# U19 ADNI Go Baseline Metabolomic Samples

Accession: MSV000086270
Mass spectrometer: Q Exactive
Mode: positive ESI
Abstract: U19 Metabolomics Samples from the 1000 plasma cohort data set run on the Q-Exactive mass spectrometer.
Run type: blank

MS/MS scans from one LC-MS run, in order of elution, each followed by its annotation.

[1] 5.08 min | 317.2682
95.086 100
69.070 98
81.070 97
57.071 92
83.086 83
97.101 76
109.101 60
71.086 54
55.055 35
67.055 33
C18H36O4, [M+H]+: 9,10-Dihydroxystearic acid or an isomer (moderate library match). OC(CCCCCCCC(=O)O)C(O)CCCCCCCC Chain isomers are possible.
Peak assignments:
  m/z 55.055 C4H7+
  m/z 57.071 C4H9+
  m/z 67.055 C5H7+
  m/z 69.070 C5H9+
  m/z 71.086 C5H11+
  m/z 81.070 C6H9+
  m/z 83.086 C6H11+
  m/z 95.086 C7H11+
  m/z 97.101 C7H13+
  m/z 109.101 C8H13+

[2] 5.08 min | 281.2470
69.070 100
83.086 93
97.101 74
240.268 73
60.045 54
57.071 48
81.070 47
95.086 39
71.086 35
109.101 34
Ion formula C18H33O2+; adduct and structure open. Likely class: Fatty Acyls.
Peak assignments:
  m/z 57.071 C4H9+
  m/z 69.070 C5H9+
  m/z 71.086 C5H11+
  m/z 81.070 C6H9+
  m/z 83.086 C6H11+
  m/z 95.086 C7H11+
  m/z 97.101 C7H13+
  m/z 109.101 C8H13+

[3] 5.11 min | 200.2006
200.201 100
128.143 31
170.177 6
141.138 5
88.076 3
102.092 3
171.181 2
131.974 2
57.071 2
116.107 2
Ion C12H26NO+, likely [M+H]+ of C12H25NO; structure open.
Peak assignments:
  m/z 57.071 C4H9+
  m/z 88.076 C4H10NO+
  m/z 102.092 C5H12NO+ (loss of C7H14)
  m/z 116.107 C6H14NO+ (loss of C6H12)
  m/z 128.143 C8H18N+ (loss of C4H8O)
  m/z 200.201 C12H26NO+ precursor

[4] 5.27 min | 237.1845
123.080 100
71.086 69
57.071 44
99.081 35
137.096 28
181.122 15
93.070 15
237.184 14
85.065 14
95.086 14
Ion formula C15H25O2+; adduct and structure open.
Peak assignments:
  m/z 57.071 C4H9+
  m/z 71.086 C5H11+
  m/z 85.065 C5H9O+
  m/z 93.070 C7H9+
  m/z 95.086 C7H11+
  m/z 99.081 C6H11O+
  m/z 123.080 C8H11O+
  m/z 137.096 C9H13O+
  m/z 181.122 C11H17O2+ (loss of C4H8)
  m/z 237.184 C15H25O2+ precursor

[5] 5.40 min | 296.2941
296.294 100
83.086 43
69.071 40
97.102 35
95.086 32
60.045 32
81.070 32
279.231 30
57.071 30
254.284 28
Ion formula C19H38NO+; adduct and structure open.
Peak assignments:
  m/z 57.071 C4H9+
  m/z 60.045 C2H6NO+
  m/z 69.071 C5H9+
  m/z 81.070 C6H9+
  m/z 83.086 C6H11+
  m/z 95.086 C7H11+
  m/z 97.102 C7H13+
  m/z 254.284 C17H36N+ (loss of C2H2O)
  m/z 296.294 C19H38NO+ precursor

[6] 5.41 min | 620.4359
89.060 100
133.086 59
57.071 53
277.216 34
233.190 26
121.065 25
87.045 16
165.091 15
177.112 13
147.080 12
Ion C32H62NO10+, likely [M+NH4]+ of C32H58O10; structure open.
Peak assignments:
  m/z 57.071 C4H9+
  m/z 87.045 C4H7O2+
  m/z 89.060 C4H9O2+
  m/z 121.065 C8H9O+
  m/z 133.086 C6H13O3+
  m/z 147.080 C10H11O+
  m/z 165.091 C10H13O2+
  m/z 177.112 C8H17O4+
  m/z 233.190 C16H25O+
  m/z 277.216 C18H29O2+
Candidates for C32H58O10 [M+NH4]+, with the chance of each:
  Igepal CA, CC(C)(C)CC(C)(C)c1ccc(OCCOCCOCCOCCOCCOCCOCCOCCOCCO)cc1 (0.48)
  CCCCCCCCc1ccc(OCCOCCOCCOCCOCCOCCOCCOCCOCCO)cc1 (0.10)
  something else (0.42)

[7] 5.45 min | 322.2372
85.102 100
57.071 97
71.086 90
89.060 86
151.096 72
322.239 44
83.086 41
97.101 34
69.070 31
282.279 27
Ion formula C19H32NO3+; adduct and structure open.
Peak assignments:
  m/z 57.071 C4H9+
  m/z 69.070 C5H9+
  m/z 71.086 C5H11+
  m/z 83.086 C6H11+
  m/z 85.102 C6H13+
  m/z 97.101 C7H13+
  m/z 322.239 C19H32NO3+ precursor

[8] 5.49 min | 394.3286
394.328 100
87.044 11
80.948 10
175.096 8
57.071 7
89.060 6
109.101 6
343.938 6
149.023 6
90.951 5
Ion formula C22H45NNaO3+; adduct and structure open. This ion alone may not settle the call.
Peak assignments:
  m/z 57.071 C4H9+
  m/z 87.044 C4H7O2+
  m/z 109.101 C8H13+
  m/z 394.328 C22H45NNaO3+ precursor

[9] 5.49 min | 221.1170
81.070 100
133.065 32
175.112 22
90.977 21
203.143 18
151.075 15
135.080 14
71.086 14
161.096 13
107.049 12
Ion C13H17O3+, likely [M+H]+ of C13H16O3; structure open.
Peak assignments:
  m/z 71.086 C5H11+
  m/z 81.070 C6H9+
  m/z 107.049 C7H7O+
  m/z 133.065 C9H9O+ (loss of C4H8O2)
  m/z 135.080 C9H11O+ (loss of C4H6O2)
  m/z 151.075 C9H11O2+ (loss of C4H6O)
  m/z 161.096 C11H13O+ (loss of C2H4O2)
  m/z 175.112 C12H15O+ (loss of CH2O2)

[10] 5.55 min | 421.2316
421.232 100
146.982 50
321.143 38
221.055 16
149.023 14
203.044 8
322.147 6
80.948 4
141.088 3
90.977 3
Ion C18H39NaO7P+, likely [M+Na]+ of C18H39O7P; structure open.
Peak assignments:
  m/z 141.088 C6H14NaO2+
  m/z 146.982 C2H5NaO4P+
  m/z 203.044 C6H13NaO4P+
  m/z 221.055 C6H15NaO5P+
  m/z 421.232 C18H39NaO7P+ precursor
Candidates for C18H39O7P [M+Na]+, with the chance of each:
  Tri(butoxyethyl)phosphate, CCCCOCCOP(=O)(OCCOCCCC)OCCOCCCC (0.17)
  something else (0.83)

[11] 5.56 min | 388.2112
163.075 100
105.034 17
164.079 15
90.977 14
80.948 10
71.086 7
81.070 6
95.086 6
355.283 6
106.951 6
Ion formula C22H30NO5+; adduct and structure open.
Peak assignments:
  m/z 71.086 C5H11+
  m/z 81.070 C6H9+
  m/z 95.086 C7H11+
  m/z 105.034 C7H5O+
  m/z 163.075 C10H11O2+

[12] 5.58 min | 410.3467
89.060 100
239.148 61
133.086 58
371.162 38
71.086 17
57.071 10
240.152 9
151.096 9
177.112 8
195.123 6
Ion C21H48NO6+, likely [M+NH4]+ of C21H44O6; structure open.
Peak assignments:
  m/z 57.071 C4H9+
  m/z 71.086 C5H11+
  m/z 151.096 C6H15O4+
  m/z 195.123 C8H19O5+
  m/z 239.148 C10H23O6+
Candidates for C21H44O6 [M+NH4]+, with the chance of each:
  2-[2-[2-[2-(2-undecoxyethoxy)ethoxy]ethoxy]ethoxy]ethanol, CCCCCCCCCCCOCCOCCOCCOCCOCCO (0.43)
  CCCCCCCCCC(C)OCCOCCOCCOCCOCCO (0.19)
  CCCCCCCCC(CC)OCCOCCOCCOCCOCCO (0.06)
  something else (0.32)

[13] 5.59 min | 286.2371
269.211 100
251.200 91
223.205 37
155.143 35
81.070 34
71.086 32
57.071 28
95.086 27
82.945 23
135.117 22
Ion C16H32NO3+, likely [M+NH4]+ of C16H28O3; structure open.
Peak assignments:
  m/z 57.071 C4H9+
  m/z 71.086 C5H11+
  m/z 81.070 C6H9+
  m/z 95.086 C7H11+
  m/z 135.117 C10H15+
  m/z 155.143 C10H19O+
  m/z 223.205 C15H27O+ (loss of CH5NO2)
  m/z 251.200 C16H27O2+ (loss of H2O + NH3)
  m/z 269.211 C16H29O3+ (loss of NH3)

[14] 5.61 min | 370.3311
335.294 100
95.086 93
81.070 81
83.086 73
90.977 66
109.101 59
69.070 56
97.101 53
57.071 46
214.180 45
Ion C22H44NO3+, likely [M+H]+ of C22H43NO3; structure open.
Peak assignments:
  m/z 57.071 C4H9+
  m/z 69.070 C5H9+
  m/z 81.070 C6H9+
  m/z 83.086 C6H11+
  m/z 95.086 C7H11+
  m/z 97.101 C7H13+
  m/z 109.101 C8H13+
  m/z 214.180 C12H24NO2+
  m/z 335.294 C22H39O2+ (loss of H2O + NH3)

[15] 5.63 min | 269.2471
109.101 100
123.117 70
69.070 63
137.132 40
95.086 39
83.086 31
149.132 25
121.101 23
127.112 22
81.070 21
Ion formula C17H33O2+; adduct and structure open.
Peak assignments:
  m/z 69.070 C5H9+
  m/z 81.070 C6H9+
  m/z 83.086 C6H11+
  m/z 95.086 C7H11+
  m/z 109.101 C8H13+
  m/z 121.101 C9H13+
  m/z 123.117 C9H15+
  m/z 127.112 C8H15O+
  m/z 137.132 C10H17+

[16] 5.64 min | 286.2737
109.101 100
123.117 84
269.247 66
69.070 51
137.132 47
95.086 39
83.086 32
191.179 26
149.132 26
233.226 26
Ion C17H36NO2+, likely [M+NH4]+ of C17H32O2; structure open.
Peak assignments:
  m/z 69.070 C5H9+
  m/z 83.086 C6H11+
  m/z 95.086 C7H11+
  m/z 109.101 C8H13+
  m/z 123.117 C9H15+
  m/z 137.132 C10H17+
  m/z 149.132 C11H17+
  m/z 191.179 C14H23+ (loss of C3H13NO2)
  m/z 233.226 C17H29+ (loss of 2 H2O + NH3)
  m/z 269.247 C17H33O2+ (loss of NH3)

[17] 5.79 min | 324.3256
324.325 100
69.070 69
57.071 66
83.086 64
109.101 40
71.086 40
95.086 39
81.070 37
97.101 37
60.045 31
Ion formula C21H42NO+; adduct and structure open.
Peak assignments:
  m/z 57.071 C4H9+
  m/z 60.045 C2H6NO+
  m/z 69.070 C5H9+
  m/z 71.086 C5H11+
  m/z 81.070 C6H9+
  m/z 83.086 C6H11+
  m/z 95.086 C7H11+
  m/z 97.101 C7H13+
  m/z 109.101 C8H13+
  m/z 324.325 C21H42NO+ precursor

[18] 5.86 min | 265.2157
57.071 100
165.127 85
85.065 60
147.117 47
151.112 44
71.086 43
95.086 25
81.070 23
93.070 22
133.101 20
Ion formula C17H29O2+; adduct and structure open.
Peak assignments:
  m/z 57.071 C4H9+
  m/z 71.086 C5H11+
  m/z 81.070 C6H9+
  m/z 85.065 C5H9O+
  m/z 93.070 C7H9+
  m/z 95.086 C7H11+
  m/z 133.101 C10H13+
  m/z 147.117 C11H15+
  m/z 151.112 C10H15O+
  m/z 165.127 C11H17O+

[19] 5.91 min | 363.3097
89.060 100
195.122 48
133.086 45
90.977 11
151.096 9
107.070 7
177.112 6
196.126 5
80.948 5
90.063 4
Ion C20H43O5+, likely [M+H]+ of C20H42O5; structure open. Likely class: Organooxygen compounds.
Peak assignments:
  m/z 107.070 C4H11O3+
  m/z 151.096 C6H15O4+
  m/z 195.122 C8H19O5+
Candidates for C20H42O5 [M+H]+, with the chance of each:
  3,6,9,12-Tetraoxatetracosan-1-ol, CCCCCCCCCCCCOCCOCCOCCOCCO (0.30)
  2-[2-[2-[2-(3-methylundecoxy)ethoxy]ethoxy]ethoxy]ethanol, CCCCCCCCC(C)CCOCCOCCOCCOCCO (0.03)
  2-[2-[2-(2-dodecan-2-yloxyethoxy)ethoxy]ethoxy]ethanol, CCCCCCCCCCC(C)OCCOCCOCCOCCO (0.03)
  something else (0.64)

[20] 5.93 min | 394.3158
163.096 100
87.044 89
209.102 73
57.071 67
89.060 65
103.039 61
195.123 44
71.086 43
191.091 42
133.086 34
Ion C20H44NO6+, likely [M+NH4]+ of C20H40O6; structure open.
Peak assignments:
  m/z 57.071 C4H9+
  m/z 71.086 C5H11+
  m/z 87.044 C4H7O2+
  m/z 89.060 C4H9O2+
  m/z 103.039 C4H7O3+
  m/z 133.086 C6H13O3+
  m/z 163.096 C7H15O4+
  m/z 191.091 C8H15O5+
  m/z 195.123 C8H19O5+
  m/z 209.102 C8H17O6+
Candidates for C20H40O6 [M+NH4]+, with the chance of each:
  CCCCCCCCCCCCOC(=O)COCCOCCOCCO (in silico) (0.10)
  2-[2-[2-(2-dodecoxyethoxy)ethoxy]ethoxy]acetic acid, CCCCCCCCCCCCOCCOCCOCCOCC(=O)O (0.04)
  something else (0.86)

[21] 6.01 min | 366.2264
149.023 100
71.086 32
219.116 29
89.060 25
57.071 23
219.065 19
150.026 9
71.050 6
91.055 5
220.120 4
Ion C20H32NO5+, likely [M+NH4]+ of C20H28O5; structure open.
Peak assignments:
  m/z 57.071 C4H9+
  m/z 71.050 C4H7O+
  m/z 71.086 C5H11+
  m/z 91.055 C7H7+
  m/z 149.023 C8H5O3+
  m/z 219.116 C17H15+

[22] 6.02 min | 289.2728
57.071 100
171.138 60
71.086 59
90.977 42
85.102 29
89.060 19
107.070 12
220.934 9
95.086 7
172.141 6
Ion C17H37O3+, likely [M+H]+ of C17H36O3; structure open.
Peak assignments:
  m/z 57.071 C4H9+
  m/z 71.086 C5H11+
  m/z 85.102 C6H13+
  m/z 95.086 C7H11+
  m/z 107.070 C4H11O3+
Candidates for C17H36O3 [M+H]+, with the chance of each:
  2-(2-tridecoxyethoxy)ethanol, CCCCCCCCCCCCCOCCOCCO (0.24)
  2-[2-(11-methyldodecoxy)ethoxy]ethanol, CC(C)CCCCCCCCCCOCCOCCO (0.03)
  something else (0.73)

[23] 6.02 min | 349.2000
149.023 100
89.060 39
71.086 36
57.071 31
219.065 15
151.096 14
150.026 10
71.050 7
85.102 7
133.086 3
Ion C20H29O5+, likely [M+H]+ of C20H28O5; structure open.
Peak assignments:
  m/z 57.071 C4H9+
  m/z 71.050 C4H7O+
  m/z 71.086 C5H11+
  m/z 85.102 C6H13+
  m/z 149.023 C8H5O3+
  m/z 151.096 C6H15O4+
  m/z 219.065 C12H11O4+

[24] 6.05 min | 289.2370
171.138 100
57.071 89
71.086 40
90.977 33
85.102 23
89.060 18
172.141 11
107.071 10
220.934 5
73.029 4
Ion C16H33O4+, likely [M+H]+ of C16H32O4; structure open.
Peak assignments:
  m/z 57.071 C4H9+
  m/z 71.086 C5H11+
  m/z 73.029 C3H5O2+
  m/z 85.102 C6H13+
  m/z 107.071 C4H11O3+
  m/z 171.138 C10H19O2+
Candidates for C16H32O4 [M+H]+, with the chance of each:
  2-(2-butoxyethoxy)ethyl 2-ethylhexanoate, CCCCOCCOCCOC(=O)C(CC)CCCC (0.51)
  something else (0.49)

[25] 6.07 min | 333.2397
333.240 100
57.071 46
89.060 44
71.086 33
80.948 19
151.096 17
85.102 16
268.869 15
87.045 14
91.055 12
Ion formula C19H34NaO3+; adduct and structure open. This ion alone may not settle the call.
Peak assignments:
  m/z 57.071 C4H9+
  m/z 71.086 C5H11+
  m/z 85.102 C6H13+
  m/z 87.045 C4H7O2+
  m/z 91.055 C7H7+
  m/z 333.240 C19H34NaO3+ precursor

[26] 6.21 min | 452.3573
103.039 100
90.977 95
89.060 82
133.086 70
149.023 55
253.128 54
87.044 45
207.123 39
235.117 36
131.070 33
Ion C23H50NO7+, likely [M+NH4]+ of C23H46O7; structure open.
Peak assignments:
  m/z 87.044 C4H7O2+
  m/z 89.060 C4H9O2+
  m/z 103.039 C4H7O3+
  m/z 131.070 C6H11O3+
  m/z 133.086 C6H13O3+
  m/z 207.123 C9H19O5+
  m/z 235.117 C10H19O6+
Candidates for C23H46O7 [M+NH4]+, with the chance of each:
  CCCCCCCCCCCCCOCCOCCOCCOCCOCC(=O)O (0.30)
  CCCCCCCCCCCCCOC(=O)COCCOCCOCCOCCO (0.18)
  something else (0.52)

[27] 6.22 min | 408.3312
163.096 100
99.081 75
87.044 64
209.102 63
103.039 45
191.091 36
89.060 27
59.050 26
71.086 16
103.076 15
Ion C21H46NO6+, likely [M+NH4]+ of C21H42O6; structure open.
Peak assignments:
  m/z 59.050 C3H7O+
  m/z 71.086 C5H11+
  m/z 87.044 C4H7O2+
  m/z 99.081 C6H11O+
  m/z 103.039 C4H7O3+
  m/z 103.076 C5H11O2+
  m/z 163.096 C7H15O4+
  m/z 191.091 C8H15O5+
  m/z 209.102 C8H17O6+
Candidates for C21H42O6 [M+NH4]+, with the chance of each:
  2-[2-[2-(2-tridecoxyethoxy)ethoxy]ethoxy]acetic acid, CCCCCCCCCCCCCOCCOCCOCCOCC(=O)O (0.30)
  something else (0.70)

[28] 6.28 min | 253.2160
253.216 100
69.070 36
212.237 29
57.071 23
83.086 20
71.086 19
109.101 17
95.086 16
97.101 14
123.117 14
Ion formula C16H29O2+; adduct and structure open.
Peak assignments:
  m/z 57.071 C4H9+
  m/z 69.070 C5H9+
  m/z 71.086 C5H11+
  m/z 83.086 C6H11+
  m/z 95.086 C7H11+
  m/z 97.101 C7H13+
  m/z 109.101 C8H13+
  m/z 123.117 C9H15+
  m/z 253.216 C16H29O2+ precursor

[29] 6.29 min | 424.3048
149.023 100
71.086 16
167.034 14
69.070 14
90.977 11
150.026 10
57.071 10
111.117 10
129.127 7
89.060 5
Ion C24H42NO5+, likely [M+NH4]+ of C24H38O5; structure open.
Peak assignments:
  m/z 57.071 C4H9+
  m/z 69.070 C5H9+
  m/z 71.086 C5H11+
  m/z 111.117 C8H15+
  m/z 129.127 C8H17O+
  m/z 149.023 C8H5O3+
  m/z 167.034 C8H7O4+

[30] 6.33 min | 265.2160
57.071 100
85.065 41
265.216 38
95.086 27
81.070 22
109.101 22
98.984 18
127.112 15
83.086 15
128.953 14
Ion formula C17H29O2+; adduct and structure open. Possibly formed in the source.
Peak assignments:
  m/z 57.071 C4H9+
  m/z 81.070 C6H9+
  m/z 83.086 C6H11+
  m/z 85.065 C5H9O+
  m/z 95.086 C7H11+
  m/z 109.101 C8H13+
  m/z 127.112 C8H15O+
  m/z 265.216 C17H29O2+ precursor
